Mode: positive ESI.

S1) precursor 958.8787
(67.054,63.2%)(C5H7+) (71.086,34.4%)(C5H11+) (81.070,100.0%)(C6H9+) (83.085,40.3%)(C6H11+) (95.085,100.0%)(C7H11+) (97.101,33.4%)(C7H13+) (109.101,56.3%)(C8H13+) (601.519,41.3%)(C39H69O4+) (659.597,37.8%)(C43H79O4+) (661.611,56.4%)(C43H81O4+)
ID: The ion is C61H116NO6+. Estimated probability 0.99. CE 27.5.

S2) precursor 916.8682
(67.054,41.6%)(C5H7+) (69.070,58.8%)(C5H9+) (71.086,100.0%)(C5H11+) (81.070,59.5%)(C6H9+) (83.085,58.1%)(C6H11+) (85.101,68.2%)(C6H13+) (95.085,59.1%)(C7H11+) (97.101,57.2%)(C7H13+) (109.101,31.0%)(C8H13+) (565.554,32.8%)(C37H73O3+)
ID: The ion is C59H114NO5+. Estimated probability 0.93. CE 27.5.

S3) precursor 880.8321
(69.070,14.5%)(C5H9+) (71.086,30.9%)(C5H11+) (81.070,31.4%)(C6H9+) (83.086,17.0%)(C6H11+) (85.101,19.7%)(C6H13+) (95.085,37.8%)(C7H11+) (97.101,18.6%)(C7H13+) (109.101,23.3%)(C8H13+) (579.534,100.0%)(C37H71O4+) (607.565,50.8%)(C39H75O4+)
ID: The ion is C55H110NO6+. Estimated probability 1.00. CE 27.5.

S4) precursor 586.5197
(81.070,15.0%)(C6H9+) (95.085,15.2%)(C7H11+) (109.101,23.8%)(C8H13+) (135.117,14.1%)(C10H15+) (147.117,20.8%)(C11H15+) (161.132,24.7%)(C12H17+) (313.163,15.0%) (369.351,100.0%)(C27H45+)
ID: C38H68NO3+; most likely C38H64O3 as [M+NH4]+. No structure assigned. Estimated probability 0.92. CE 27.5.
Chance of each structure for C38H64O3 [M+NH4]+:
  0.42 CC(C)CCCC(C)C1CCC2C3CC=C4CC(OC(=O)CCCCCCCCC5CO5)CCC4(C)C3CCC12C
  0.03 CC(=O)CCCCCCCCC(=O)OC1CCC2(C)C(=CCC3C2CCC2(C)C(C(C)CCCC(C)C)CCC32)C1 (in silico)
  0.55 something else

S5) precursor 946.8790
(67.054,63.1%)(C5H7+) (69.070,55.6%)(C5H9+) (71.085,48.6%)(C5H11+) (81.070,98.3%)(C6H9+) (83.085,49.3%)(C6H11+) (95.085,100.0%)(C7H11+) (97.101,47.1%)(C7H13+) (109.101,60.3%)(C8H13+) (575.502,65.6%)(C37H67O4+) (649.612,58.3%)(C42H81O4+)
ID: The ion is C60H116NO6+. Likely class: Glycerolipids. Estimated probability 0.99. CE 27.5.

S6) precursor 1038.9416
(81.070,84.2%)(C6H9+) (83.085,46.5%)(C6H11+) (91.054,45.8%)(C7H7+) (95.085,100.0%)(C7H11+) (97.101,38.2%)(C7H13+) (102.128,38.7%) (105.070,39.0%)(C8H9+) (109.101,51.0%)(C8H13+) (653.549,43.0%)(C43H73O4+) (689.642,66.4%)(C45H85O4+)
ID: The ion is C67H124NO6+. Likely class: Glycerolipids. Estimated probability 0.99. CE 27.5.

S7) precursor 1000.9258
(81.070,76.4%)(C6H9+) (83.085,53.8%)(C6H11+) (95.085,80.3%)(C7H11+) (97.101,46.0%)(C7H13+) (102.128,46.0%) (109.101,45.4%)(C8H13+) (603.534,80.6%)(C39H71O4+) (701.644,100.0%)(C46H85O4+)
ID: The ion is C64H122NO6+. Likely class: Glycerolipids. Estimated probability 0.99. CE 27.5.

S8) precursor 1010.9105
(81.070,88.4%)(C6H9+) (91.054,50.8%)(C7H7+) (95.085,100.0%)(C7H11+) (105.070,49.2%)(C8H9+) (109.101,49.2%)(C8H13+) (119.085,61.0%)(C9H11+) (121.101,41.9%) (133.101,48.0%)(C10H13+) (203.179,64.8%)(C15H23+) (689.644,66.3%)(C45H85O4+)
ID: Best ion formula, uncertain: C65H120NO6+. CE 27.5.

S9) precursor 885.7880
(67.054,55.7%)(C5H7+) (69.070,31.9%)(C5H9+) (71.086,55.0%)(C5H11+) (81.070,72.2%)(C6H9+) (83.085,42.5%)(C6H11+) (85.101,44.3%)(C6H13+) (95.085,100.0%)(C7H11+) (97.101,29.7%)(C7H13+) (109.101,61.4%)(C8H13+)
ID: Best ion formula, uncertain: C55H106NaO6+. CE 27.5.

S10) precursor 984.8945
(71.086,34.8%)(C5H11+) (81.070,90.5%)(C6H9+) (83.085,39.2%)(C6H11+) (93.070,44.2%)(C7H9+) (95.085,100.0%)(C7H11+) (109.101,42.2%)(C8H13+) (121.101,41.4%) (135.117,33.6%)(C10H15+) (599.503,60.5%)(C39H67O4+) (687.628,44.2%)(C45H83O4+)
ID: triacylglycerol; TG 60:4; C63H114O6; [M+NH4]+. Only the total of carbons and double bonds is known. CE 27.5.

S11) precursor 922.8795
(69.070,33.2%)(C5H9+) (71.086,51.1%)(C5H11+) (74.096,100.0%) (81.070,62.8%)(C6H9+) (83.085,39.3%)(C6H11+) (85.101,34.6%)(C6H13+) (95.085,69.8%)(C7H11+) (109.101,34.3%)(C8H13+) (551.502,46.9%)(C35H67O4+) (649.611,70.8%)(C42H81O4+)
ID: The ion is C58H116NO6+. Likely class: Glycerolipids. Estimated probability 0.94. CE 27.5.

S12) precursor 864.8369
(69.070,35.7%)(C5H9+) (71.086,100.0%)(C5H11+) (81.070,15.0%)(C6H9+) (83.085,28.3%)(C6H11+) (85.101,74.5%)(C6H13+) (95.085,25.2%)(C7H11+) (97.101,29.2%)(C7H13+) (563.537,23.0%) (565.556,45.4%)(C37H73O3+) (591.571,48.9%)(C39H75O3+)
ID: The ion is C55H110NO5+. Estimated probability 0.99. CE 27.5.

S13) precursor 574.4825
(95.085,11.2%)(C7H11+) (105.070,11.6%)(C8H9+) (109.101,10.1%)(C8H13+) (133.101,11.0%)(C10H13+) (145.101,10.3%)(C11H13+) (159.117,30.1%)(C12H15+) (213.164,10.2%)(C16H21+) (367.335,100.0%)(C27H43+) (368.338,12.3%) (385.346,47.1%)(C27H45O+)
ID: C36H64NO4+; most likely C36H60O4 as [M+NH4]+. No structure assigned. Likely class: Steroids and steroid derivatives. Estimated probability 0.99. CE 27.5.

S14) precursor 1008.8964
(81.070,99.4%)(C6H9+) (91.054,50.1%)(C7H7+) (95.085,100.0%)(C7H11+) (102.128,47.6%) (109.101,57.0%)(C8H13+) (119.086,47.2%)(C9H11+) (121.101,43.5%) (203.179,47.4%)(C15H23+) (661.612,49.4%)(C43H81O4+) (687.628,58.6%)(C45H83O4+)
ID: The ion is C65H118NO6+. Estimated probability 1.00. CE 27.5.

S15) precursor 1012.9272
(81.070,100.0%)(C6H9+) (83.085,40.4%)(C6H11+) (93.070,44.3%)(C7H9+) (95.085,96.8%)(C7H11+) (109.101,49.2%)(C8H13+) (121.101,41.2%) (599.503,47.2%)(C39H67O4+) (627.533,49.1%)(C41H71O4+) (689.644,51.4%)(C45H85O4+) (715.656,52.4%)
ID: The ion is C65H122NO6+. Estimated probability 0.98. CE 27.5.

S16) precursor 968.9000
(67.054,28.4%)(C5H7+) (69.070,30.3%)(C5H9+) (71.086,100.0%)(C5H11+) (81.070,37.4%)(C6H9+) (83.085,25.2%)(C6H11+) (85.101,77.2%)(C6H13+) (97.101,24.4%)(C7H13+) (102.128,33.6%)(C6H16N+) (507.402,29.0%)(C31H55O5+) (619.599,44.5%)
ID: The ion is C63H118NO5+. This ion alone may not settle the call. Estimated probability 0.93. CE 27.5.

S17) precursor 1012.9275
(81.070,50.6%)(C6H9+) (91.054,45.1%)(C7H7+) (95.085,62.0%)(C7H11+) (102.128,33.3%) (119.085,48.7%)(C9H11+) (133.101,45.1%)(C10H13+) (203.179,80.1%)(C15H23+) (269.226,45.6%)(C20H29+) (287.237,43.5%)(C20H31O+) (691.658,100.0%)(C45H87O4+)
ID: The ion is C65H122NO6+. Estimated probability 1.00. CE 27.5.

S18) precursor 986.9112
(71.085,32.4%)(C5H11+) (81.070,73.7%)(C6H9+) (83.085,35.4%)(C6H11+) (95.085,81.1%)(C7H11+) (102.128,35.3%) (109.101,41.8%)(C8H13+) (601.517,100.0%)(C39H69O4+) (663.627,34.2%)(C43H83O4+) (687.624,43.7%) (689.645,39.0%)(C45H85O4+)
ID: The ion is C63H120NO6+. Estimated probability 1.00. CE 27.5.

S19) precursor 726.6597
(57.034,30.4%)(C3H5O+) (57.070,97.8%)(C4H9+) (59.061,32.1%) (71.086,100.0%)(C5H11+) (81.070,49.5%)(C6H9+) (85.101,67.1%)(C6H13+) (95.085,26.7%)(C7H11+) (184.073,26.6%) (453.394,25.8%)(C28H53O4+) (565.556,34.9%)(C37H73O3+)
ID: Best ion formula, uncertain: C44H88NO6+. CE 27.5.

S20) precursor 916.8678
(67.054,34.5%)(C5H7+) (69.070,70.2%)(C5H9+) (71.086,100.0%)(C5H11+) (81.070,61.4%)(C6H9+) (83.085,74.4%)(C6H11+) (85.101,66.7%)(C6H13+) (95.085,64.7%)(C7H11+) (97.101,63.8%)(C7H13+) (109.101,29.4%)(C8H13+) (563.539,28.4%)(C37H71O3+)
ID: The ion is C59H114NO5+. Likely class: Glycerolipids. Estimated probability 0.93. CE 27.5.

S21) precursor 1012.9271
(81.070,97.8%)(C6H9+) (93.070,46.3%)(C7H9+) (95.085,100.0%)(C7H11+) (109.101,50.1%)(C8H13+) (121.101,46.0%) (599.502,48.1%)(C39H67O4+) (627.533,59.9%)(C41H71O4+) (689.642,55.9%)(C45H85O4+) (713.640,41.8%) (715.656,39.2%)
ID: The ion is C65H122NO6+. Likely class: Glycerolipids. Estimated probability 0.98. CE 27.5.

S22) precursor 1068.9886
(81.070,87.8%)(C6H9+) (83.085,31.5%)(C6H11+) (95.085,82.7%)(C7H11+) (97.101,37.8%)(C7H13+) (102.128,37.8%) (109.101,49.5%)(C8H13+) (573.488,52.4%) (601.518,100.0%)(C39H69O4+) (769.701,43.4%) (771.719,69.6%)(C51H95O4+)
ID: The ion is C69H130NO6+. Estimated probability 0.99. CE 27.5.

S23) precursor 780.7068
(57.070,39.3%)(C4H9+) (67.054,45.6%)(C5H7+) (69.070,34.1%)(C5H9+) (71.086,37.3%)(C5H11+) (81.070,100.0%)(C6H9+) (83.085,37.7%)(C6H11+) (95.085,35.2%)(C7H11+) (97.101,32.6%)(C7H13+) (123.117,41.0%) (132.138,33.4%)
ID: The ion is C48H94NO6+. Estimated probability 0.98. CE 27.5.

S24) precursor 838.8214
(71.085,100.0%)(C5H11+) (81.070,9.0%)(C6H9+) (85.101,74.4%)(C6H13+) (95.085,14.7%)(C7H11+) (102.128,38.4%) (109.101,11.1%)(C8H13+) (537.524,28.4%)(C35H69O3+) (551.501,12.0%) (565.554,76.2%)(C37H73O3+) (566.557,12.1%)
ID: The ion is C53H108NO5+. Estimated probability 0.98. CE 27.5.

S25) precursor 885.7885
(67.054,81.3%)(C5H7+) (71.086,86.4%)(C5H11+) (81.070,100.0%)(C6H9+) (83.085,50.5%)(C6H11+) (85.101,45.0%)(C6H13+) (95.085,97.7%)(C7H11+) (97.101,46.6%)(C7H13+) (109.101,84.9%)(C8H13+) (601.514,34.5%) (885.777,32.8%)(C55H106NaO6+ (precursor))
ID: Best ion formula, uncertain: C55H106NaO6+. CE 27.5.

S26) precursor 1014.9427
(71.085,17.2%)(C5H11+) (81.070,63.0%)(C6H9+) (83.085,27.3%)(C6H11+) (95.085,61.5%)(C7H11+) (97.101,22.8%)(C7H13+) (109.101,34.7%)(C8H13+) (121.101,20.2%) (601.518,100.0%)(C39H69O4+) (715.658,55.1%)(C47H87O4+) (717.674,65.5%)(C47H89O4+)
ID: Level 3: TG 62:3 | C65H120O6 | [M+NH4]+. Only the total of carbons and double bonds is known. CE 27.5.

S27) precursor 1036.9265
(81.070,94.1%)(C6H9+) (83.085,41.9%)(C6H11+) (91.054,43.1%)(C7H7+) (95.085,100.0%)(C7H11+) (97.101,45.8%)(C7H13+) (102.128,39.1%) (109.101,48.5%)(C8H13+) (119.085,47.8%)(C9H11+) (121.101,40.5%) (715.660,55.5%)(C47H87O4+)
ID: The ion is C67H122NO6+. Estimated probability 0.96. CE 27.5.

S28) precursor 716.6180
(81.070,96.1%)(C6H9+) (95.085,100.0%)(C7H11+) (105.070,51.6%)(C8H9+) (107.085,52.4%)(C8H11+) (109.101,64.5%)(C8H13+) (142.159,78.0%) (159.117,56.3%)(C12H15+) (191.106,55.9%)(C12H15O2+) (369.350,64.5%)(C27H45+) (399.326,66.6%)(C27H43O2+)
ID: Best ion formula, uncertain: C45H82NO5+. Estimated probability 0.70. CE 27.5.

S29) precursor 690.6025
(74.096,60.5%) (81.070,77.9%)(C6H9+) (95.085,100.0%)(C7H11+) (105.070,64.0%)(C8H9+) (109.101,60.2%)(C8H13+) (119.085,54.2%)(C9H11+) (131.085,51.1%)(C10H11+) (145.101,61.4%)(C11H13+) (159.117,53.3%)(C12H15+) (399.325,73.3%)
ID: The ion is C43H80NO5+. Estimated probability 0.97. CE 27.5.

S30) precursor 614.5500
(74.060,5.6%) (74.096,100.0%) (89.060,6.3%) (109.101,4.0%)(C8H13+) (369.352,4.1%)(C27H45+)
ID: Best ion formula, uncertain: C40H72NO3+. Estimated probability 0.54. CE 27.5.

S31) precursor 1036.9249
(81.070,100.0%)(C6H9+) (83.085,53.2%)(C6H11+) (91.054,38.2%)(C7H7+) (93.070,52.9%)(C7H9+) (95.085,97.0%)(C7H11+) (109.101,41.2%)(C8H13+) (121.101,55.6%) (133.101,35.3%)(C10H13+) (653.551,48.4%)(C43H73O4+) (687.628,57.0%)(C45H83O4+)
ID: Best ion formula, uncertain: C67H122NO6+. CE 27.5.

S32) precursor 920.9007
(69.070,31.5%)(C5H9+) (71.086,100.0%)(C5H11+) (81.070,29.7%)(C6H9+) (83.085,28.7%)(C6H11+) (85.101,66.5%)(C6H13+) (95.086,28.0%)(C7H11+) (97.101,19.7%)(C7H13+) (102.128,47.9%) (621.616,23.6%)(C41H81O3+) (647.632,39.5%)(C43H83O3+)
ID: The ion is C59H118NO5+. Estimated probability 0.98. CE 27.5.

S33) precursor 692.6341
(81.070,88.5%)(C6H9+) (93.070,49.3%)(C7H9+) (95.085,100.0%)(C7H11+) (105.070,43.1%)(C8H9+) (107.085,43.3%)(C8H11+) (109.101,61.8%)(C8H13+) (121.101,44.8%) (123.117,41.7%) (135.117,36.9%)(C10H15+) (149.132,37.3%)(C11H17+)
ID: Best ion formula, uncertain: C47H82NO2+. Estimated probability 0.88. CE 27.5.

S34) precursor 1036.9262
(81.070,100.0%)(C6H9+) (91.054,52.8%)(C7H7+) (93.070,42.9%)(C7H9+) (95.085,93.6%)(C7H11+) (102.128,43.7%) (119.086,49.1%)(C9H11+) (121.101,57.4%) (133.101,43.9%)(C10H13+) (651.529,42.4%) (689.645,42.8%)(C45H85O4+)
ID: The ion is C67H122NO6+. Estimated probability 0.99. CE 27.5.

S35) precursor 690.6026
(74.096,100.0%) (81.070,85.6%)(C6H9+) (95.085,98.8%)(C7H11+) (105.070,62.0%)(C8H9+) (109.101,75.8%)(C8H13+) (133.101,61.6%)(C10H13+) (145.101,59.8%)(C11H13+) (147.117,57.5%)(C11H15+) (191.107,65.9%)(C12H15O2+) (399.325,81.8%)
ID: The ion is C43H80NO5+. Estimated probability 0.97. CE 27.5.

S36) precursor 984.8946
(69.070,30.9%)(C5H9+) (81.070,100.0%)(C6H9+) (83.085,34.5%)(C6H11+) (93.070,33.8%)(C7H9+) (95.085,97.6%)(C7H11+) (109.101,53.2%)(C8H13+) (121.101,38.7%) (135.117,27.3%)(C10H15+) (599.503,72.0%)(C39H67O4+) (687.627,93.0%)(C45H83O4+)
ID: The ion is C63H118NO6+. Estimated probability 0.99. CE 27.5.

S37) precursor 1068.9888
(81.070,82.9%)(C6H9+) (83.085,47.8%)(C6H11+) (95.085,80.4%)(C7H11+) (97.101,35.1%)(C7H13+) (102.128,33.4%) (109.101,36.9%)(C8H13+) (121.101,33.3%) (601.519,100.0%)(C39H69O4+) (769.705,54.3%)(C51H93O4+) (771.725,63.9%)
ID: The ion is C69H130NO6+. Likely class: Glycerolipids. Estimated probability 0.99. CE 27.5.

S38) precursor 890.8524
(69.070,66.7%)(C5H9+) (71.086,100.0%)(C5H11+) (81.070,37.3%)(C6H9+) (83.085,52.7%)(C6H11+) (85.101,71.2%)(C6H13+) (95.085,42.7%)(C7H11+) (97.101,52.9%)(C7H13+) (563.538,32.1%)(C37H71O3+) (591.570,71.2%)(C39H75O3+) (617.586,29.8%)(C41H77O3+)
ID: The ion is C57H112NO5+. Likely class: Glycerolipids. Estimated probability 0.98. CE 27.5.
